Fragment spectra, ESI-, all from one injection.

{"SpectrumId": "F1", "SelectedIonMz": 83.0252, "PrecursorCharge": "1-", "CollisionEnergy": 77, "peaks": [[41.0146, 43], [41.9985, 11, "CNO- (C2H3N lost)"], [78.0924, 7], [83.0253, 100, "precursor"]]}
The ion is C3H3N2O-. tR 1.0 min.
Candidates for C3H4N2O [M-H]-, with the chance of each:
  1,3-Dihydroimidazol-2-one, O=c1[nH]cc[nH]1 (28%)
  4H-1,3-oxazol-5-imine, N=C1CN=CO1 (4%)
  Cyanoacetamide, N#CCC(N)=O (4%)
  none of these (64%)

{"SpectrumId": "F2", "SelectedIonMz": 773.5332, "PrecursorCharge": "1-", "CollisionEnergy": 77, "peaks": [[152.9960, 9, "C3H6O5P-"], [267.2327, 5, "C17H31O2-"], [281.2487, 100, "C18H33O2-"], [295.2639, 4, "C19H35O2-"], [773.5380, 4, "precursor"]]}
[M-H]- of PG 18:1_18:1, C42H79O10P (rule-based lipid annotation). tR 1.0 min.

{"SpectrumId": "F3", "SelectedIonMz": 747.5178, "PrecursorCharge": "1-", "CollisionEnergy": 77, "peaks": [[78.9591, 19, "O3P-"], [152.9961, 10, "C3H6O5P-"], [171.0068, 3], [253.2177, 3], [255.2331, 36, "C16H31O2-"], [267.2332, 5, "C17H31O2-"], [281.2487, 100, "C18H33O2-"], [747.5192, 7, "precursor"]]}
[M-H]- of PG 16:0_18:1, C40H77O10P (rule-based lipid annotation). tR 1.0 min.

{"SpectrumId": "F4", "SelectedIonMz": 242.1764, "PrecursorCharge": "1-", "CollisionEnergy": 77, "peaks": [[102.9513, 17], [181.1600, 44, "C12H21O- (CH3NO2 lost)"], [224.1668, 29, "C13H22NO2- (H2O lost)"], [225.1498, 83, "C13H21O3- (NH3 lost)"], [235.0390, 24], [242.1766, 100, "precursor"]]}
The ion is C13H24NO3-. tR 1.0 min.
Candidates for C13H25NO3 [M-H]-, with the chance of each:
  2-amino-4-oxotridecanoic acid, CCCCCCCCCC(=O)CC(N)C(=O)O (10%)
  13-amino-13-oxotridecanoic acid, NC(=O)CCCCCCCCCCCC(=O)O (in silico) (3%)
  2-amino-8-oxotridecanoic acid, CCCCCC(=O)CCCCCC(N)C(=O)O (3%)
  none of these (84%)

{"SpectrumId": "F5", "SelectedIonMz": 761.5334, "PrecursorCharge": "1-", "CollisionEnergy": 77, "peaks": [[152.9959, 12, "C3H6O5P-"], [171.0067, 3], [255.2331, 36, "C16H31O2-"], [267.2334, 3], [269.2481, 7, "C17H33O2-"], [281.2489, 18, "C18H33O2-"], [295.2644, 100, "C19H35O2-"], [761.5339, 7, "precursor"]]}
Head-group and chain ions give phosphatidylglycerol (or its isomer BMP): PG 16:0_19:1, C41H79O10P, [M-H]-. tR 1.0 min.

{"SpectrumId": "F6", "SelectedIonMz": 756.5542, "PrecursorCharge": "1-", "CollisionEnergy": 77, "peaks": [[140.0122, 6, "C2H7NO4P-"], [281.2485, 54, "C18H33O2-"], [295.2215, 4], [295.2642, 100, "C19H35O2-"]]}
Head-group and chain ions give phosphatidylethanolamine: PE 18:1_19:1, C42H80NO8P, [M-H]-. tR 1.0 min.

{"SpectrumId": "F7", "SelectedIonMz": 728.5231, "PrecursorCharge": "1-", "CollisionEnergy": 77, "peaks": [[78.9591, 19, "O3P-"], [140.0122, 5, "C2H7NO4P-"], [253.2171, 6, "C16H29O2-"], [267.2332, 100, "C17H31O2-"], [281.2487, 44, "C18H33O2-"], [295.2651, 4]]}
phosphatidylethanolamine; PE 17:1_18:1; C40H76NO8P; [M-H]-. Double-bond positions are not determined. tR 1.0 min.

{"SpectrumId": "F8", "SelectedIonMz": 719.4865, "PrecursorCharge": "1-", "CollisionEnergy": 77, "peaks": [[78.9591, 26, "O3P-"], [152.9960, 13, "C3H6O5P-"], [171.0062, 4, "C3H8O6P-"], [227.2019, 3], [241.2179, 4], [253.2175, 100, "C16H29O2-"], [255.2331, 39, "C16H31O2-"], [267.2332, 6, "C17H31O2-"], [281.2483, 7, "C18H33O2-"], [719.4875, 5, "precursor"]]}
Fragments are those of a phosphatidylglycerol (or its isomer BMP). Mass fits PG 16:0_16:1, C38H73O10P, as [M-H]-. tR 1.0 min.

{"SpectrumId": "F9", "SelectedIonMz": 106.0412, "PrecursorCharge": "1-", "CollisionEnergy": 77, "peaks": [[41.0146, 48], [41.9309, 5], [64.0195, 10, "C4H2N- (CH2N2 lost)"], [65.0146, 12, "C3HN2- (C2H3N lost)"], [106.0414, 100, "precursor"]]}
The ion is C5H4N3-. tR 1.0 min.

{"SpectrumId": "F10", "SelectedIonMz": 662.4769, "PrecursorCharge": "1-", "CollisionEnergy": 77, "peaks": [[78.9591, 17, "O3P-"], [140.0121, 7, "C2H7NO4P-"], [227.2019, 100, "C14H27O2-"], [255.2331, 38, "C16H31O2-"]]}
PE 14:0_16:0, C35H70NO8P, [M-H]-; phosphatidylethanolamine by its class-specific fragments. tR 1.0 min.

{"SpectrumId": "F11", "SelectedIonMz": 733.5024, "PrecursorCharge": "1-", "CollisionEnergy": 77, "peaks": [[78.9591, 22, "O3P-"], [152.9960, 11, "C3H6O5P-"], [171.0069, 4], [253.2175, 6, "C16H29O2-"], [255.2331, 39, "C16H31O2-"], [267.2331, 100, "C17H31O2-"], [281.2485, 7, "C18H33O2-"], [733.5003, 7, "precursor"]]}
[M-H]- of PG 16:0_17:1, C39H75O10P (rule-based lipid annotation). tR 1.0 min.

{"SpectrumId": "F12", "SelectedIonMz": 253.2175, "PrecursorCharge": "1-", "CollisionEnergy": 77, "peaks": [[133.0260, 9], [143.8150, 8], [209.1546, 32, "C13H21O2- (C3H8 lost)"], [253.2173, 100, "precursor"]]}
The ion is C16H29O2-. Possibly formed in the source. tR 1.0 min.

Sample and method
Organism: Escherichia coli
MS platform: Thermo Orbitrap Exploris 240
This injection: material: bacterial cell pellet; strain: clinical isolate; time: 4 h; treatment: untreated growth control
Project: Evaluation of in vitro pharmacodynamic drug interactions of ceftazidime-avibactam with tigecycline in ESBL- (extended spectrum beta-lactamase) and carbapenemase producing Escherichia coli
